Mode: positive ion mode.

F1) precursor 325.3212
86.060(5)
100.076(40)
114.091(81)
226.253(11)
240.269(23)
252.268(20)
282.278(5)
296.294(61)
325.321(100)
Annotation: Ion formula C20H41N2O+; adduct and structure open. It comes off at 5.0 min.
Peaks: 325.321 C20H41N2O+ precursor; 296.294 C19H38NO+ loss of CH3N; 282.278 C18H36NO+ loss of C2H5N; 252.268 C17H34N+ loss of C3H7NO; 240.269 C16H34N+ loss of C4H7NO; 226.253 C15H32N+ loss of C5H9NO; 114.091 C6H12NO+; 100.076 C5H10NO+; 86.060 C4H8NO+

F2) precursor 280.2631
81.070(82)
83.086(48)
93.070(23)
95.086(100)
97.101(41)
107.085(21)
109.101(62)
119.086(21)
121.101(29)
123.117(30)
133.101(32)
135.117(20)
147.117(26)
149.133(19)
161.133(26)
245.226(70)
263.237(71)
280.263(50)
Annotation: Ion formula C18H34NO+; adduct and structure open. May be an in-source fragment. It comes off at 5.0 min.
Peaks: 280.263 C18H34NO+ precursor; 263.237 C18H31O+ loss of NH3; 245.226 C18H29+ loss of H2O + NH3; 149.133 C11H17+; 147.117 C11H15+; 135.117 C10H15+; 133.101 C10H13+; 123.117 C9H15+; 121.101 C9H13+; 119.086 C9H11+; 109.101 C8H13+; 107.085 C8H11+; 97.101 C7H13+; 95.086 C7H11+; 93.070 C7H9+; 83.086 C6H11+; 81.070 C6H9+

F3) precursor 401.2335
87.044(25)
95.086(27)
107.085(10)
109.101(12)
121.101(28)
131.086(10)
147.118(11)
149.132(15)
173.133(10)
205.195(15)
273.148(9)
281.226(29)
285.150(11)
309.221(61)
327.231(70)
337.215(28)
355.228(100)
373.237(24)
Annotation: Ion formula C24H33O5+; adduct and structure open. It comes off at 4.7 min.
Peaks: 373.237 C23H33O4+ loss of CO; 355.228 C23H31O3+ loss of CH2O2; 337.215 C23H29O2+ loss of CH2O2 + H2O; 327.231 C22H31O2+ loss of C2H2O3; 309.221 C22H29O+ loss of C2H4O4; 285.150 C18H21O3+; 281.226 C21H29+; 273.148 C17H21O3+; 205.195 C15H25+; 173.133 C13H17+; 149.132 C11H17+; 147.118 C11H15+; 131.086 C10H11+; 121.101 C9H13+; 109.101 C8H13+; 107.085 C8H11+; 95.086 C7H11+; 87.044 C4H7O2+

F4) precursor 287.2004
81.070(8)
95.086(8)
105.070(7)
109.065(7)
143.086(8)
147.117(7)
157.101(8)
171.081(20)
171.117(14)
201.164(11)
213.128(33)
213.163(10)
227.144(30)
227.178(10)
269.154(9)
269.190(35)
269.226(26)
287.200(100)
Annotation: Likely formula C19H26O2 ([M+H]+, ion C19H27O2+). It comes off at 5.0 min.
Ranked candidates for C19H26O2 [M+H]+: 15% 19-Nor-4-hydroxyabieta-8,11,13-trien-7-one, CC(C)c1ccc2c(c1)C(=O)CC1C(C)(O)CCCC21C; 85% something else
Peaks: 287.200 C19H27O2+ precursor; 269.190 C19H25O+ loss of H2O; 227.178 C17H23+ loss of C2H4O2; 227.144 C16H19O+ loss of C3H8O; 213.163 C16H21+ loss of C3H6O2; 213.128 C15H17O+ loss of C4H10O; 201.164 C15H21+ loss of C4H6O2; 171.117 C13H15+; 171.081 C12H11O+; 157.101 C12H13+; 147.117 C11H15+; 143.086 C11H11+; 109.065 C7H9O+; 105.070 C8H9+; 95.086 C7H11+; 81.070 C6H9+

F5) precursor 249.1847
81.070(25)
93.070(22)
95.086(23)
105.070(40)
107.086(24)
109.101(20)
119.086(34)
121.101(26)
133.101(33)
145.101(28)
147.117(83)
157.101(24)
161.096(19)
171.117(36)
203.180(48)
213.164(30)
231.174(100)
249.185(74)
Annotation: Ion formula C16H25O2+; adduct and structure open. It comes off at 4.9 min.
Peaks: 249.185 C16H25O2+ precursor; 231.174 C16H23O+ loss of H2O; 213.164 C16H21+ loss of 2 H2O; 203.180 C15H23+ loss of CH2O2; 171.117 C13H15+ loss of C3H10O2; 161.096 C11H13O+ loss of C5H12O; 147.117 C11H15+; 145.101 C11H13+; 133.101 C10H13+; 121.101 C9H13+; 119.086 C9H11+; 109.101 C8H13+; 107.086 C8H11+; 105.070 C8H9+; 95.086 C7H11+; 93.070 C7H9+; 81.070 C6H9+

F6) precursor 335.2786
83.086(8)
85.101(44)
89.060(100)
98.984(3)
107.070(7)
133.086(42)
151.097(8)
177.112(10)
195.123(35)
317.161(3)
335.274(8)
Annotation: Likely formula C18H38O5 ([M+H]+, ion C18H39O5+). Class: Organooxygen compounds. It comes off at 5.1 min.
Ranked candidates for C18H38O5 [M+H]+: 30% 2-[2-[2-(2-decoxyethoxy)ethoxy]ethoxy]ethanol, CCCCCCCCCCOCCOCCOCCOCCO; 7% 2-[2-[2-[2-(3-methylnonoxy)ethoxy]ethoxy]ethoxy]ethanol, CCCCCCC(C)CCOCCOCCOCCOCCO; 6% 2-[2-[2-[2-(8-methylnonoxy)ethoxy]ethoxy]ethoxy]ethanol, CC(C)CCCCCCCOCCOCCOCCOCCO; 3% 2-[2-[2-[2-(7-methylnonoxy)ethoxy]ethoxy]ethoxy]ethanol, CCC(C)CCCCCCOCCOCCOCCOCCO; 54% something else
Peaks: 195.123 C8H19O5+; 151.097 C6H15O4+; 107.070 C4H11O3+; 85.101 C6H13+; 83.086 C6H11+

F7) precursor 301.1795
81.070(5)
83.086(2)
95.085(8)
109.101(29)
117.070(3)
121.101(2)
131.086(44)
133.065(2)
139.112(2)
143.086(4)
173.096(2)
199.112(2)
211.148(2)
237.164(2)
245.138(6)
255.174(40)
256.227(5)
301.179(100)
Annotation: Ion formula C19H25O3+; adduct and structure open. Class: Prenol lipids. It comes off at 4.8 min.
Peaks: 301.179 C19H25O3+ precursor; 255.174 C18H23O+ loss of CH2O2; 237.164 C18H21+ loss of CH2O2 + H2O; 211.148 C16H19+ loss of C3H6O3; 199.112 C14H15O+; 173.096 C12H13O+; 143.086 C11H11+; 139.112 C9H15O+; 133.065 C9H9O+; 131.086 C10H11+; 121.101 C9H13+; 117.070 C9H9+; 109.101 C8H13+; 95.085 C7H11+; 83.086 C6H11+; 81.070 C6H9+

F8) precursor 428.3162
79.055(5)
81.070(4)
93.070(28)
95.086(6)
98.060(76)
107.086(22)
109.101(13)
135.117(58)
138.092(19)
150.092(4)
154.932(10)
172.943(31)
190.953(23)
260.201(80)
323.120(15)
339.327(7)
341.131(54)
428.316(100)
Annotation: Ion formula C27H42NO3+; adduct and structure open. It comes off at 4.9 min.
Peaks: 428.316 C27H42NO3+ precursor; 260.201 C17H26NO+; 150.092 C9H12NO+; 138.092 C8H12NO+; 135.117 C10H15+; 109.101 C8H13+; 107.086 C8H11+; 98.060 C5H8NO+; 95.086 C7H11+; 93.070 C7H9+; 81.070 C6H9+; 79.055 C6H7+

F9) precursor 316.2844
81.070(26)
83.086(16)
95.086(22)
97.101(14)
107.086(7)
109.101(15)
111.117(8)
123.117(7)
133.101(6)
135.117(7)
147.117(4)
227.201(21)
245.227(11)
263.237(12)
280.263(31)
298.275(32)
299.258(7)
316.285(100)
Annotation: Ion formula C18H38NO3+; adduct and structure open. It comes off at 4.7 min.
Peaks: 316.285 C18H38NO3+ precursor; 299.258 C18H35O3+ loss of NH3; 298.275 C18H36NO2+ loss of H2O; 280.263 C18H34NO+ loss of 2 H2O; 263.237 C18H31O+ loss of 2 H2O + NH3; 245.227 C18H29+ loss of H9NO3; 227.201 C14H27O2+ loss of C4H11NO; 147.117 C11H15+; 135.117 C10H15+; 133.101 C10H13+; 123.117 C9H15+; 111.117 C8H15+; 109.101 C8H13+; 107.086 C8H11+; 97.101 C7H13+; 95.086 C7H11+; 83.086 C6H11+; 81.070 C6H9+

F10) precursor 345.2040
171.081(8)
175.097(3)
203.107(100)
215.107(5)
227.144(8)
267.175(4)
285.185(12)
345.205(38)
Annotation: Likely formula C21H28O4 ([M+H]+, ion C21H29O4+). It comes off at 4.7 min.
Ranked candidates for C21H28O4 [M+H]+: 38% Methyl 15-hydroxy-7-oxodehydroabietate, COC(=O)C1(C)CCCC2(C)c3ccc(C(C)(C)O)cc3C(=O)CC12; 27% COC(=O)C1(C)CCCC2(C)c3cc(OC)c(C(C)=O)cc3CCC12; 5% COC(=O)C1(C)CCCC2(C)c3cc(O)c(C(C)C)cc3C(=O)CC12; 30% something else
Peaks: 345.205 C21H29O4+ precursor; 285.185 C19H25O2+ loss of C2H4O2; 227.144 C16H19O+; 215.107 C14H15O2+; 203.107 C13H15O2+; 171.081 C12H11O+

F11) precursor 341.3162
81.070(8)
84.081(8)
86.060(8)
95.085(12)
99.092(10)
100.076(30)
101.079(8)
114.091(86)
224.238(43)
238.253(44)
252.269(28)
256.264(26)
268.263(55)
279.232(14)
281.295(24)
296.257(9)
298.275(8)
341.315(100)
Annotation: Likely formula C20H40N2O2 ([M+H]+, ion C20H41N2O2+). It comes off at 5.0 min.
Peaks: 341.315 C20H41N2O2+ precursor; 298.275 C18H36NO2+ loss of C2H5N; 296.257 C18H34NO2+ loss of C2H7N; 281.295 C18H37N2+ loss of C2H4O2; 268.263 C17H34NO+ loss of C3H7NO; 256.264 C16H34NO+ loss of C4H7NO; 252.269 C17H34N+ loss of C3H7NO2; 238.253 C16H32N+; 224.238 C15H30N+; 114.091 C6H12NO+; 100.076 C5H10NO+; 99.092 C5H11N2+; 95.085 C7H11+; 86.060 C4H8NO+; 84.081 C5H10N+; 81.070 C6H9+

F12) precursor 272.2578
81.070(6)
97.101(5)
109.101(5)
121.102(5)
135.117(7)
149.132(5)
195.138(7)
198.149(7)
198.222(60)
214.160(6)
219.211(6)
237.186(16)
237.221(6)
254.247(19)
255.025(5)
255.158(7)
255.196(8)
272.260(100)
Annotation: Ion formula C16H34NO2+; adduct and structure open. May be an in-source fragment. It comes off at 4.8 min.
Peaks: 272.260 C16H34NO2+ precursor; 254.247 C16H32NO+ loss of H2O; 237.221 C16H29O+ loss of H2O + NH3; 219.211 C16H27+ loss of 2 H2O + NH3; 198.222 C13H28N+ loss of C3H6O2; 149.132 C11H17+; 135.117 C10H15+; 121.102 C9H13+; 109.101 C8H13+; 97.101 C7H13+; 81.070 C6H9+

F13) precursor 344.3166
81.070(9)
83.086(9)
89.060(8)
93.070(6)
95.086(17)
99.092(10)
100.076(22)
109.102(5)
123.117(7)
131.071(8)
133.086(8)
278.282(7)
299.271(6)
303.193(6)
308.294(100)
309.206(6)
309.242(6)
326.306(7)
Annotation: Likely formula C20H41NO3 ([M+H]+, ion C20H42NO3+). It comes off at 5.0 min.
Peaks: 326.306 C20H40NO2+ loss of H2O; 308.294 C20H38NO+ loss of 2 H2O; 131.071 C6H11O3+; 123.117 C9H15+; 109.102 C8H13+; 100.076 C5H10NO+; 95.086 C7H11+; 93.070 C7H9+; 83.086 C6H11+; 81.070 C6H9+

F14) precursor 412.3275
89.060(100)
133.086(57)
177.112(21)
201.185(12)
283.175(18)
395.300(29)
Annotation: Likely formula C20H42O7 ([M+NH4]+, ion C20H46NO7+). It comes off at 4.8 min.
Ranked candidates for C20H42O7 [M+NH4]+: 38% CCCCCCCCOCCOCCOCCOCCOCCOCCO; 4% CCCCC(CC)COCCOCCOCCOCCOCCOCCO; 58% something else
Peaks: 395.300 C20H43O7+ loss of NH3; 283.175 C12H27O7+; 201.185 C12H25O2+; 177.112 C8H17O4+; 133.086 C6H13O3+; 89.060 C4H9O2+

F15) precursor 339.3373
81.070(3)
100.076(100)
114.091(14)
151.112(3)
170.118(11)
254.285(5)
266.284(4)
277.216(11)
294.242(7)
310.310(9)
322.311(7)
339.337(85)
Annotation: Ion formula C21H43N2O+; adduct and structure open. It comes off at 5.1 min.
Peaks: 339.337 C21H43N2O+ precursor; 322.311 C21H40NO+ loss of NH3; 310.310 C20H40NO+ loss of CH3N; 254.285 C17H36N+ loss of C4H7NO; 114.091 C6H12NO+; 100.076 C5H10NO+

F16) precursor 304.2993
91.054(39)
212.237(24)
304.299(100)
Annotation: Ion formula C21H38N+; adduct and structure open. Class: Benzene and substituted derivatives. It comes off at 5.1 min.
Peaks: 304.299 C21H38N+ precursor; 212.237 C14H30N+ loss of C7H8; 91.054 C7H7+

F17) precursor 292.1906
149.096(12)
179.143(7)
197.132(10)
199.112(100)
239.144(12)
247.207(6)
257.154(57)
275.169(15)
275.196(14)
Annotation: Likely formula C17H22O3 ([M+NH4]+, ion C17H26NO3+). It comes off at 4.8 min.
Peaks: 257.154 C17H21O2+ loss of H2O + NH3; 239.144 C17H19O+ loss of 2 H2O + NH3; 199.112 C14H15O+ loss of C3H11NO2; 197.132 C15H17+ loss of C2H9NO3; 179.143 C12H19O+; 149.096 C10H13O+

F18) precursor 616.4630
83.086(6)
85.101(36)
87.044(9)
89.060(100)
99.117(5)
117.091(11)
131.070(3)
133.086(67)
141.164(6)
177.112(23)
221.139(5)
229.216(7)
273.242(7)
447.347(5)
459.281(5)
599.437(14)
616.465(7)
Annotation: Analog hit: Polidocanol | CCCCCCCCCCCCOCCOCCOCCOCCOCCOCCOCCOCCOCCO | [M+NH4]+ | delta +15.9949 | +O. Ion C30H66NO11+, neutral C30H62O11. Suggests an extra oxygen (hydroxylated or oxidized form). Treat the relationship as a lead only. It comes off at 5.1 min.
Peaks: 616.465 C30H66NO11+ precursor; 599.437 C30H63O11+ loss of NH3; 273.242 C16H33O3+; 229.216 C14H29O2+; 221.139 C10H21O5+; 177.112 C8H17O4+; 133.086 C6H13O3+; 131.070 C6H11O3+; 117.091 C6H13O2+; 99.117 C7H15+; 89.060 C4H9O2+; 87.044 C4H7O2+; 85.101 C6H13+; 83.086 C6H11+

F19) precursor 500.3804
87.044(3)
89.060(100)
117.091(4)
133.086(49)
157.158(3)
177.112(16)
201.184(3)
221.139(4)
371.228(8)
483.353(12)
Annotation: Likely formula C24H50O9 ([M+NH4]+, ion C24H54NO9+). Class: Organooxygen compounds. It comes off at 4.8 min.
Ranked candidates for C24H50O9 [M+NH4]+: 47% CCCCCCCCOCCOCCOCCOCCOCCOCCOCCOCCO; 5% CCCCC(CC)COCCOCCOCCOCCOCCOCCOCCOCCO; 48% something else
Peaks: 483.353 C24H51O9+ loss of NH3; 371.228 C16H35O9+; 177.112 C8H17O4+; 133.086 C6H13O3+; 89.060 C4H9O2+

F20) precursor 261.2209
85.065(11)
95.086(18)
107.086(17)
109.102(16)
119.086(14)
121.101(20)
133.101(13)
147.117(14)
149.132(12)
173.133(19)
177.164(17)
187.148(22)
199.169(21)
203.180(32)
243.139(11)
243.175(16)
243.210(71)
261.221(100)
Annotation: Ion formula C18H29O+; adduct and structure open. It comes off at 5.0 min.
Peaks: 261.221 C18H29O+ precursor; 243.210 C18H27+ loss of H2O; 203.180 C15H23+ loss of C3H6O; 187.148 C14H19+ loss of C4H10O; 177.164 C13H21+ loss of C5H8O; 173.133 C13H17+ loss of C5H12O; 149.132 C11H17+; 147.117 C11H15+; 133.101 C10H13+; 121.101 C9H13+; 119.086 C9H11+; 109.102 C8H13+; 107.086 C8H11+; 95.086 C7H11+; 85.065 C5H9O+

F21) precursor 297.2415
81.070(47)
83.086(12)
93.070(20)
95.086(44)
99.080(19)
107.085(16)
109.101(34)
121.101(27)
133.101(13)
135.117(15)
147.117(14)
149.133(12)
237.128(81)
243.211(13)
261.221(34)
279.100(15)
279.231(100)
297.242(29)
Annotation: Ion formula C18H33O3+; adduct and structure open. It comes off at 4.9 min.
Peaks: 297.242 C18H33O3+ precursor; 279.231 C18H31O2+ loss of H2O; 261.221 C18H29O+ loss of 2 H2O; 243.211 C18H27+ loss of 3 H2O; 149.133 C11H17+; 147.117 C11H15+; 135.117 C10H15+; 133.101 C10H13+; 121.101 C9H13+; 109.101 C8H13+; 107.085 C8H11+; 99.080 C6H11O+; 95.086 C7H11+; 93.070 C7H9+; 83.086 C6H11+; 81.070 C6H9+

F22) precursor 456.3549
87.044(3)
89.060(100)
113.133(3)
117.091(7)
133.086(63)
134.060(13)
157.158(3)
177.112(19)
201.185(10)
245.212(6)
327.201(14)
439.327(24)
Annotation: Likely formula C22H46O8 ([M+NH4]+, ion C22H50NO8+). Class: Organooxygen compounds. It comes off at 4.8 min.
Ranked candidates for C22H46O8 [M+NH4]+: 50% CCCCCCCCOCCOCCOCCOCCOCCOCCOCCO; 7% CCCCC(CC)COCCOCCOCCOCCOCCOCCOCCO; 43% something else
Peaks: 439.327 C22H47O8+ loss of NH3; 327.201 C14H31O8+; 245.212 C14H29O3+; 201.185 C12H25O2+; 177.112 C8H17O4+; 133.086 C6H13O3+; 117.091 C6H13O2+; 89.060 C4H9O2+

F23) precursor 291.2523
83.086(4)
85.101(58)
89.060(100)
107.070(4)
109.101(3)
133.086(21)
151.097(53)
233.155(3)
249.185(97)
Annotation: Likely formula C16H34O4 ([M+H]+, ion C16H35O4+). Class: Organooxygen compounds. It comes off at 5.1 min.
Ranked candidates for C16H34O4 [M+H]+: 30% 2-[2-(2-decoxyethoxy)ethoxy]ethanol, CCCCCCCCCCOCCOCCOCCO; 16% 2-[2-[2-(8-methylnonoxy)ethoxy]ethoxy]ethanol, CC(C)CCCCCCCOCCOCCOCCO; 6% 2-[2-[2-(7-methylnonoxy)ethoxy]ethoxy]ethanol, CCC(C)CCCCCCOCCOCCOCCO; 6% 2-[2-[2-(3-methylnonoxy)ethoxy]ethoxy]ethanol, CCCCCCC(C)CCOCCOCCOCCO; 42% something else
Peaks: 151.097 C6H15O4+; 107.070 C4H11O3+; 85.101 C6H13+; 83.086 C6H11+

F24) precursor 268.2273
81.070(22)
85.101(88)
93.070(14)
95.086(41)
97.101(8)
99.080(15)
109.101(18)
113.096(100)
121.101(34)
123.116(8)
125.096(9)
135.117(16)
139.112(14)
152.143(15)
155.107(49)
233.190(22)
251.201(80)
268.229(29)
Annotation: Ion formula C16H30NO2+; adduct and structure open. It comes off at 4.8 min.
Peaks: 268.229 C16H30NO2+ precursor; 251.201 C16H27O2+ loss of NH3; 233.190 C16H25O+ loss of H2O + NH3; 155.107 C9H15O2+; 152.143 C10H18N+; 139.112 C9H15O+; 135.117 C10H15+; 125.096 C8H13O+; 123.116 C9H15+; 121.101 C9H13+; 113.096 C7H13O+; 109.101 C8H13+; 99.080 C6H11O+; 97.101 C7H13+; 95.086 C7H11+; 93.070 C7H9+; 85.101 C6H13+; 81.070 C6H9+

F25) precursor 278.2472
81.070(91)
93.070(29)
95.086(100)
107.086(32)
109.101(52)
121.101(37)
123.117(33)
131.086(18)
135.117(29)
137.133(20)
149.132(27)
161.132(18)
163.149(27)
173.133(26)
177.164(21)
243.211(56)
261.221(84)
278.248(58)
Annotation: Ion formula C18H32NO+; adduct and structure open. It comes off at 5.0 min.
Peaks: 278.248 C18H32NO+ precursor; 261.221 C18H29O+ loss of NH3; 243.211 C18H27+ loss of H2O + NH3; 177.164 C13H21+; 163.149 C12H19+; 161.132 C12H17+; 149.132 C11H17+; 137.133 C10H17+; 135.117 C10H15+; 131.086 C10H11+; 123.117 C9H15+; 121.101 C9H13+; 109.101 C8H13+; 107.086 C8H11+; 95.086 C7H11+; 93.070 C7H9+; 81.070 C6H9+

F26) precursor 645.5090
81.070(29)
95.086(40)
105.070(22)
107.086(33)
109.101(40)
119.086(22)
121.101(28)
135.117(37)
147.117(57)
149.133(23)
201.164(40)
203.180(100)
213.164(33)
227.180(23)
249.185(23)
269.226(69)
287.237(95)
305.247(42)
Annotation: Ion formula C40H69O6+; adduct and structure open. It comes off at 4.9 min.
Peaks: 305.247 C20H33O2+; 287.237 C20H31O+; 269.226 C20H29+; 249.185 C16H25O2+; 227.180 C17H23+; 213.164 C16H21+; 203.180 C15H23+; 201.164 C15H21+; 149.133 C11H17+; 147.117 C11H15+; 135.117 C10H15+; 121.101 C9H13+; 119.086 C9H11+; 109.101 C8H13+; 107.086 C8H11+; 105.070 C8H9+; 95.086 C7H11+; 81.070 C6H9+

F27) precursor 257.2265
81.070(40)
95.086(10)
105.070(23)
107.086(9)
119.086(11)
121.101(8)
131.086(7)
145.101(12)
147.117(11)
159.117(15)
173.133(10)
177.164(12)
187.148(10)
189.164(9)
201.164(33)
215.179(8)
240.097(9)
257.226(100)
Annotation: Ion formula C19H29+; adduct and structure open. It comes off at 4.9 min.
Peaks: 257.226 C19H29+ precursor; 215.179 C16H23+ loss of C3H6; 201.164 C15H21+ loss of C4H8; 189.164 C14H21+ loss of C5H8; 187.148 C14H19+ loss of C5H10; 177.164 C13H21+ loss of C6H8; 173.133 C13H17+ loss of C6H12; 159.117 C12H15+ loss of C7H14; 147.117 C11H15+; 145.101 C11H13+; 131.086 C10H11+; 121.101 C9H13+; 119.086 C9H11+; 107.086 C8H11+; 105.070 C8H9+; 95.086 C7H11+; 81.070 C6H9+

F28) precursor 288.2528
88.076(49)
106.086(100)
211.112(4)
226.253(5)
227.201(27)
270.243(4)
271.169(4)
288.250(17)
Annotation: [M+H]+ of C16H33NO3: Lauryl diethanolamide, CCCCCCCCCCCC(=O)N(CCO)CCO, or an isomer much like it. It comes off at 4.9 min.
Ranked candidates for C16H33NO3 [M+H]+: 16% Lauryl diethanolamide, CCCCCCCCCCCC(=O)N(CCO)CCO; 84% something else
Peaks: 270.243 C16H32NO2+ loss of H2O; 227.201 C14H27O2+ loss of C2H7NO; 226.253 C15H32N+ loss of CH2O3; 106.086 C4H12NO2+; 88.076 C4H10NO+

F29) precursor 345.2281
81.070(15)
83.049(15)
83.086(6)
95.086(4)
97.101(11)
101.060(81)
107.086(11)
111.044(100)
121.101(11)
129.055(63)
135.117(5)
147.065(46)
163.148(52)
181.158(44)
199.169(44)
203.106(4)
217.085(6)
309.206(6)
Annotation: Likely formula C18H32O6 ([M+H]+, ion C18H33O6+). It comes off at 4.8 min.
Ranked candidates for C18H32O6 [M+H]+: 12% O=C(O)CCCCCCCCCCCOC(=O)CCCCC(=O)O (in silico); 88% something else
Peaks: 309.206 C18H29O4+ loss of 2 H2O; 199.169 C12H23O2+; 181.158 C12H21O+; 163.148 C12H19+; 147.065 C6H11O4+; 135.117 C10H15+; 129.055 C6H9O3+; 121.101 C9H13+; 111.044 C6H7O2+; 107.086 C8H11+; 101.060 C5H9O2+; 97.101 C7H13+; 95.086 C7H11+; 83.086 C6H11+; 83.049 C5H7O+; 81.070 C6H9+

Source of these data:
Sample origin: Amycolatopsis
Acquired on: Q-Exactive
Study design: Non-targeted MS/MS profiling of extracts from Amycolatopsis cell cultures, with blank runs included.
Preparation in this study: Cell culture extracts analysed by LC-MS/MS on a Q-Exactive instrument.
Material: cell culture extract
Method: Q-Exactive LC-MS/MS
Dataset: Amycolatopsis Extracts
Tags: Amycolatopsis, LC-MS/MS, extracts
